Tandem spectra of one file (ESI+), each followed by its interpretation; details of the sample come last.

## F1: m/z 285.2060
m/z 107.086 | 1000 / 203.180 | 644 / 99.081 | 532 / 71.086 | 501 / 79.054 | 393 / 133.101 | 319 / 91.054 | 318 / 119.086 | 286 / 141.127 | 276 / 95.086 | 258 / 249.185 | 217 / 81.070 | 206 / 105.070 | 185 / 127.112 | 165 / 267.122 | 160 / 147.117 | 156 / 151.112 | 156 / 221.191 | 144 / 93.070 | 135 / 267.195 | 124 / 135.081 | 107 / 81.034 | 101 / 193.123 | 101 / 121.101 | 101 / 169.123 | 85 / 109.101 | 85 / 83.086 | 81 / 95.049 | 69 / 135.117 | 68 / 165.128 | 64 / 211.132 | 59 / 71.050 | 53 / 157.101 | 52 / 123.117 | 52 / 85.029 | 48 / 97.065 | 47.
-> C16H29O4+; most likely C16H28O4 as [M+H]+. No structure assigned. Confidence 0.81. RT 9.8 min.
Peak formulas, by exact mass: 267.195 = C16H27O3+; 249.185 = C16H25O2+; 221.191 = C15H25O+; 203.180 = C15H23+; 169.123 = C10H17O2+; 165.128 = C11H17O+; 151.112 = C10H15O+; 147.117 = C11H15+; 141.127 = C9H17O+; 135.117 = C10H15+; 135.081 = C9H11O+; 133.101 = C10H13+; 127.112 = C8H15O+; 123.117 = C9H15+; 121.101 = C9H13+; 119.086 = C9H11+; 109.101 = C8H13+; 107.086 = C8H11+; 105.070 = C8H9+; 99.081 = C6H11O+; 97.065 = C6H9O+; 95.086 = C7H11+; 95.049 = C6H7O+; 93.070 = C7H9+; 91.054 = C7H7+; 85.029 = C4H5O2+; 83.086 = C6H11+; 81.070 = C6H9+; 81.034 = C5H5O+; 79.054 = C6H7+; 71.086 = C5H11+; 71.050 = C4H7O+

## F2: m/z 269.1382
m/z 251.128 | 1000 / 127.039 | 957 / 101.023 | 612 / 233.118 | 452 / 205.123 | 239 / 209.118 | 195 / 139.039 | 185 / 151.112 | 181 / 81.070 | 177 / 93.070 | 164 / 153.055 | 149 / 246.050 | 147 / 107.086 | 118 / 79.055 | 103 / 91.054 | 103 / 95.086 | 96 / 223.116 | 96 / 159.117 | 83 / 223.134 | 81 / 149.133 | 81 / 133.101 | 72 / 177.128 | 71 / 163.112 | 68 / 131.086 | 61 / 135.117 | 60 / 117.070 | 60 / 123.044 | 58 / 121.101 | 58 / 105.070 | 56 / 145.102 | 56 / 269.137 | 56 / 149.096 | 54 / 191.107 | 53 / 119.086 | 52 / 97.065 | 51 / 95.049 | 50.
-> Composition C14H21O5+; not identified further. Confidence 0.99. RT 9.9 min.
Peak formulas, by exact mass: 269.137 = precursor; 251.128 = C14H19O4+; 233.118 = C14H17O3+; 223.134 = C13H19O3+; 209.118 = C12H17O3+; 205.123 = C13H17O2+; 191.107 = C12H15O2+; 177.128 = C12H17O+; 163.112 = C11H15O+; 159.117 = C12H15+; 153.055 = C8H9O3+; 151.112 = C10H15O+; 149.133 = C11H17+; 149.096 = C10H13O+; 145.102 = C11H13+; 139.039 = C7H7O3+; 135.117 = C10H15+; 133.101 = C10H13+; 131.086 = C10H11+; 127.039 = C6H7O3+; 123.044 = C7H7O2+; 121.101 = C9H13+; 119.086 = C9H11+; 117.070 = C9H9+; 107.086 = C8H11+; 105.070 = C8H9+; 101.023 = C4H5O3+; 97.065 = C6H9O+; 95.086 = C7H11+; 95.049 = C6H7O+; 93.070 = C7H9+; 91.054 = C7H7+; 81.070 = C6H9+; 79.055 = C6H7+

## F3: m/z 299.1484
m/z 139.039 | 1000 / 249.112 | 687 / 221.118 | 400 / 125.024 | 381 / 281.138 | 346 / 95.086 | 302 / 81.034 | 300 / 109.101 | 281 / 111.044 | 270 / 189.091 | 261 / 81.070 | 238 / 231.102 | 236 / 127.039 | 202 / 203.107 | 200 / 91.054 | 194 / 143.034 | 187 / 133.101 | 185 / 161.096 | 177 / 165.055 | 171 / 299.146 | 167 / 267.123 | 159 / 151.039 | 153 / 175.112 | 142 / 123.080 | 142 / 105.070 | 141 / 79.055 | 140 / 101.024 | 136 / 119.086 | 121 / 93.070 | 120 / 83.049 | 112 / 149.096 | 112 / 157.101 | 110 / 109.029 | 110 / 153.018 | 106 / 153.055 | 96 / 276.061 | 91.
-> C15H23O6+; most likely C15H22O6 as [M+H]+. No structure assigned. Confidence 0.86. RT 9.9 min.
Peak formulas, by exact mass: 299.146 = precursor; 281.138 = C15H21O5+; 267.123 = C14H19O5+; 249.112 = C14H17O4+; 231.102 = C14H15O3+; 221.118 = C13H17O3+; 203.107 = C13H15O2+; 189.091 = C12H13O2+; 175.112 = C12H15O+; 165.055 = C9H9O3+; 161.096 = C11H13O+; 157.101 = C12H13+; 153.055 = C8H9O3+; 153.018 = C7H5O4+; 151.039 = C8H7O3+; 149.096 = C10H13O+; 143.034 = C6H7O4+; 139.039 = C7H7O3+; 133.101 = C10H13+; 127.039 = C6H7O3+; 125.024 = C6H5O3+; 123.080 = C8H11O+; 119.086 = C9H11+; 111.044 = C6H7O2+; 109.101 = C8H13+; 109.029 = C6H5O2+; 105.070 = C8H9+; 101.024 = C4H5O3+; 95.086 = C7H11+; 93.070 = C7H9+; 91.054 = C7H7+; 83.049 = C5H7O+; 81.070 = C6H9+; 81.034 = C5H5O+; 79.055 = C6H7+

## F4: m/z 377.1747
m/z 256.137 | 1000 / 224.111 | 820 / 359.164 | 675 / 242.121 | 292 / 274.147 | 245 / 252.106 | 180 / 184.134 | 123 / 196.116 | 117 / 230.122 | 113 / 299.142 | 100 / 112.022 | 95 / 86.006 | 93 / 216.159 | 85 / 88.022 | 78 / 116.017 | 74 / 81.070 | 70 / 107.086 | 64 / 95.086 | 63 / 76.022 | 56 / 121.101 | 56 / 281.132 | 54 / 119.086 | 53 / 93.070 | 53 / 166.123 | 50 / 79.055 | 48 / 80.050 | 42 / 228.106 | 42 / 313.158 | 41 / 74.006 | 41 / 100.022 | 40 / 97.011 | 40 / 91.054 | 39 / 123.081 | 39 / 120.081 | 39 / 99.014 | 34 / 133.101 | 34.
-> C16H29N2O6S+; most likely C16H28N2O6S as [M+H]+. No structure assigned. Confidence 0.91. RT 10.0 min.
Candidates for C16H28N2O6S [M+H]+, with the chance of each: COC(=O)CCCCCCCC(O)C1NC(C(=O)NCC(=O)O)CS1 (in silico), p=11%; other, p=89%
Peak formulas, by exact mass: 359.164 = C16H27N2O5S+; 313.158 = C15H25N2O3S+; 299.142 = C14H23N2O3S+; 281.132 = C14H21N2O2S+; 274.147 = C13H24NO3S+; 256.137 = C13H22NO2S+; 252.106 = C13H18NO2S+; 242.121 = C12H20NO2S+; 230.122 = C11H20NO2S+; 228.106 = C11H18NO2S+; 224.111 = C12H18NOS+; 216.159 = C11H22NO3+; 196.116 = C11H18NS+; 184.134 = C10H18NO2+; 166.123 = C10H16NO+; 121.101 = C9H13+; 119.086 = C9H11+; 116.017 = C4H6NOS+; 112.022 = C5H6NS+; 107.086 = C8H11+; 100.022 = C4H6NS+; 95.086 = C7H11+; 93.070 = C7H9+; 88.022 = C3H6NS+; 86.006 = C3H4NS+; 81.070 = C6H9+; 80.050 = C5H6N+; 79.055 = C6H7+; 76.022 = C2H6NS+; 74.006 = C2H4NS+

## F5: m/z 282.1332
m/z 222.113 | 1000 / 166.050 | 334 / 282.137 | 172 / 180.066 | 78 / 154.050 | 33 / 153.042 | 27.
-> Ion formula probably C14H20NO5+. Confidence 0.88. RT 10.0 min.
Peak formulas, by exact mass: 282.137 = precursor; 222.113 = C12H16NO3+; 180.066 = C9H10NO3+; 166.050 = C8H8NO3+

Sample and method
Organism: Solanum lycopersicum
Acquired on: Q Exactive
Sample metadata: material: Placenta; extract: methanol-water (1:1); method: Scherzo column, positive ESI, Q Exactive
Data set: Tomato Endophyte Positive Mode
Accession: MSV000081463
